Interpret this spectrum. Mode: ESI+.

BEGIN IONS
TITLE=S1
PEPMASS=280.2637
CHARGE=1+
55.0548 4 C4H7+
56.0500 4 C3H6N+
57.0704 3 C4H9+
62.9615 2
67.0546 8 C5H7+
69.0703 7 C5H9+
79.0545 4 C6H7+
81.0702 12 C6H9+
82.0653 4 C5H8N+
83.0855 4 C6H11+
86.0603 3 C4H8NO+
91.0542 4 C7H7+
93.0699 4 C7H9+
95.0858 10 C7H11+
98.0603 3 C5H8NO+
107.0856 2 C8H11+
109.1014 24 C8H13+
114.1040 2
119.0853 2 C9H11+
121.1014 5 C9H13+
239.1290 2
250.2532 6 C17H32N+ (loss of CH2O)
262.2536 4 C18H32N+ (loss of H2O)
280.2638 100 precursor
END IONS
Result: Best ion formula, uncertain: C18H34NO+. RT = 9.9 min

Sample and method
Source given for the study: 818|Bacteroides thetaiotaomicron
Acquired on: Q Exactive
Preparation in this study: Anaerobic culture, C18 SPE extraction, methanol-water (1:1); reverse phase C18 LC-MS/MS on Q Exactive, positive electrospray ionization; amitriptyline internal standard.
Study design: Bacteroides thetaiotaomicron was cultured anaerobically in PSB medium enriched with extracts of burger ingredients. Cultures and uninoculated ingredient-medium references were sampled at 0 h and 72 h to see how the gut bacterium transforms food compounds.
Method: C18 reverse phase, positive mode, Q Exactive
Treatment: Pickles extract
Time: 0 h
Medium: PSB
Extract: C18 SPE, methanol-water (1:1)
Data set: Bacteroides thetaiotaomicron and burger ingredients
